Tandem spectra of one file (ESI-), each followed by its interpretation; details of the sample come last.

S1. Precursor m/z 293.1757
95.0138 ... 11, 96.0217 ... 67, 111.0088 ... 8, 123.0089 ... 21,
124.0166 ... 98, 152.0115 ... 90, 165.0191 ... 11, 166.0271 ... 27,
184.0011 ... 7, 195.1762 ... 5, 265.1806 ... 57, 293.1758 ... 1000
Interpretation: Embelin, C17H26O4, [M-H]-, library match (level 2). SMILES CCCCCCCCCCCC1=C(O)C(=O)C=C(O)C1=O Chain isomers are possible. Energy setting: 27.5.
Peak formulas, by exact mass: m/z 293.1758 C17H25O4- (precursor) | m/z 265.1806 C16H25O3- (loss of CO) | m/z 195.1762 C13H23O- (loss of C4H2O3) | m/z 166.0271 C8H6O4-• | m/z 165.0191 C8H5O4- (loss of C9H20) | m/z 152.0115 C7H4O4-• | m/z 124.0166 C6H4O3-• | m/z 111.0088 C5H3O3- (loss of C12H22O) | m/z 96.0217 C5H4O2-• | m/z 95.0138 C5H3O2- (loss of C12H22O2)

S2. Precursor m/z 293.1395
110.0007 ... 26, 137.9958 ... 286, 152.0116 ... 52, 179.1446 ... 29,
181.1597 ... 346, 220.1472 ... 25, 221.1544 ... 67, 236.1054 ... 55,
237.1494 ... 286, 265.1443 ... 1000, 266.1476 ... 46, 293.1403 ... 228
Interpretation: Likely formula C16H22O5 ([M-H]-, ion C16H21O5-). Energy setting: 27.5.
Ranked candidates for C16H22O5 [M-H]-: CCCCCCCCCCc1c(O)c(=O)c(=O)c(=O)c1=O (in silico): 0.11 | none of these: 0.89
Peak formulas, by exact mass: m/z 293.1403 C16H21O5- (precursor) | m/z 265.1443 C15H21O4- (loss of CO) | m/z 237.1494 C14H21O3- (loss of C2O2) | m/z 221.1544 C14H21O2- (loss of C2O3)

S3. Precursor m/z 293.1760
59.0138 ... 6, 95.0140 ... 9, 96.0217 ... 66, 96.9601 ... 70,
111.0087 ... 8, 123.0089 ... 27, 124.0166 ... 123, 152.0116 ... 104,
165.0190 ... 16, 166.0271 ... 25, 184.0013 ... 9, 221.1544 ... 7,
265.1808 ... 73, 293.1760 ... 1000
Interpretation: Tentative: Embelin (C17H26O4, [M-H]-), CCCCCCCCCCCC1=C(O)C(=O)C=C(O)C1=O, or a close isomer. Branching and double-bond position are not determined by this spectrum. Energy setting: 27.5.
Peak formulas, by exact mass: m/z 293.1760 C17H25O4- (precursor) | m/z 265.1808 C16H25O3- (loss of CO) | m/z 166.0271 C8H6O4-• | m/z 165.0190 C8H5O4- (loss of C9H20) | m/z 152.0116 C7H4O4-• | m/z 124.0166 C6H4O3-• | m/z 111.0087 C5H3O3- (loss of C12H22O) | m/z 96.0217 C5H4O2-• | m/z 95.0140 C5H3O2- (loss of C12H22O2) | m/z 59.0138 C2H3O2-

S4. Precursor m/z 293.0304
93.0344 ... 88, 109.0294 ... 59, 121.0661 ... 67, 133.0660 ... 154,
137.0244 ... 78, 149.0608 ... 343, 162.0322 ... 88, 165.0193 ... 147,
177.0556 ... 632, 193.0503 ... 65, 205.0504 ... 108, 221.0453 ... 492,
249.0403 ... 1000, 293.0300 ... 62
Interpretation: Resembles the [M-H]- spectrum of Oosporein (CC1=C(O)C(=O)C(C2=C(O)C(=O)C(C)=C(O)C2=O)=C(O)C1=O, m/z 305.0303); the precursor differs by -C. Formula C13H10O8, [M-H]-. Treat the relationship as a lead only. Energy setting: 27.5.
Peak formulas, by exact mass: m/z 293.0300 C13H9O8- (precursor) | m/z 249.0403 C12H9O6- (loss of CO2) | m/z 221.0453 C11H9O5- (loss of C2O3) | m/z 205.0504 C11H9O4- (loss of C2O4) | m/z 193.0503 C10H9O4- (loss of C3O4) | m/z 177.0556 C10H9O3- (loss of C3O5) | m/z 165.0193 C8H5O4- (loss of C5H4O4) | m/z 137.0244 C7H5O3- (loss of C6H4O5) | m/z 109.0294 C6H5O2- (loss of C7H4O6) | m/z 93.0344 C6H5O- (loss of C7H4O7)

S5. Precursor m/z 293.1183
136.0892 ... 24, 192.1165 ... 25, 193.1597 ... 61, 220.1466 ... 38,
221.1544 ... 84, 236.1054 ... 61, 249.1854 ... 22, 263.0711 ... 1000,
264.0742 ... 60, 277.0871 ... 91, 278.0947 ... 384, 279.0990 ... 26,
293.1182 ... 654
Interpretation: Likely formula C19H18O3 ([M-H]-, ion C19H17O3-). Energy setting: 27.5.
Peak formulas, by exact mass: m/z 293.1182 C19H17O3- (precursor) | m/z 278.0947 C18H14O3-• | m/z 277.0871 C18H13O3- (loss of CH4) | m/z 263.0711 C17H11O3- (loss of C2H6)

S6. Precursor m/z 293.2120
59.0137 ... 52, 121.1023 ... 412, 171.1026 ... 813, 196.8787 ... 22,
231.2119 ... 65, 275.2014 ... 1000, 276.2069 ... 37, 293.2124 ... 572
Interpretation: Lipid FA 18:3;O (C18H30O3, [M-H]-), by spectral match. The places of the oxygens and of any double bond are not determined. Energy setting: 27.5.
Peak formulas, by exact mass: m/z 293.2124 C18H29O3- (precursor) | m/z 275.2014 C18H27O2- (loss of H2O) | m/z 231.2119 C17H27- (loss of CH2O3) | m/z 171.1026 C9H15O3- (loss of C9H14) | m/z 121.1023 C9H13- (loss of C9H16O3) | m/z 59.0137 C2H3O2-

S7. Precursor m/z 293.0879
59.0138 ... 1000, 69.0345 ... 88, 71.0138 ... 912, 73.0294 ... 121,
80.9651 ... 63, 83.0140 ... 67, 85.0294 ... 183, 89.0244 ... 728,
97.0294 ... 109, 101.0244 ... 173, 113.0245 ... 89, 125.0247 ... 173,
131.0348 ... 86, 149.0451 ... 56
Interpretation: Likely formula C11H18O9 ([M-H]-, ion C11H17O9-). Likely class: Organooxygen compounds. Energy setting: 27.5.
Peak formulas, by exact mass: m/z 149.0451 C5H9O5- (loss of C6H8O4) | m/z 131.0348 C5H7O4- (loss of C6H10O5) | m/z 125.0247 C6H5O3- (loss of C5H12O6) | m/z 113.0245 C5H5O3- (loss of C6H12O6) | m/z 101.0244 C4H5O3- (loss of C7H12O6) | m/z 97.0294 C5H5O2- (loss of C6H12O7) | m/z 89.0244 C3H5O3- | m/z 85.0294 C4H5O2- | m/z 83.0140 C4H3O2- | m/z 73.0294 C3H5O2- | m/z 71.0138 C3H3O2- | m/z 69.0345 C4H5O- | m/z 59.0138 C2H3O2-

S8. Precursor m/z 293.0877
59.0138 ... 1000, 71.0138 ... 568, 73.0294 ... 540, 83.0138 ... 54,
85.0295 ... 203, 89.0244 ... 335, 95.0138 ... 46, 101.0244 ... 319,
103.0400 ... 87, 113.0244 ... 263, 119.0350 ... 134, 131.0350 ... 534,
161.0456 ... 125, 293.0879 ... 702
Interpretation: Likely formula C11H18O9 ([M-H]-, ion C11H17O9-). Energy setting: 27.5.
Peak formulas, by exact mass: m/z 293.0879 C11H17O9- (precursor) | m/z 161.0456 C6H9O5- (loss of C5H8O4) | m/z 131.0350 C5H7O4- (loss of C6H10O5) | m/z 119.0350 C4H7O4- (loss of C7H10O5) | m/z 113.0244 C5H5O3- (loss of C6H12O6) | m/z 103.0400 C4H7O3- (loss of C7H10O6) | m/z 101.0244 C4H5O3- (loss of C7H12O6) | m/z 95.0138 C5H3O2- (loss of C6H14O7) | m/z 89.0244 C3H5O3- | m/z 85.0295 C4H5O2- | m/z 83.0138 C4H3O2- | m/z 73.0294 C3H5O2- | m/z 71.0138 C3H3O2- | m/z 59.0138 C2H3O2-

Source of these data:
Source given for the study: Ardisia japonica
Mass spectrometer: Q Exactive
Title: Reference metabolome of Ardisia japonica, several tissues, redundant spectra removed
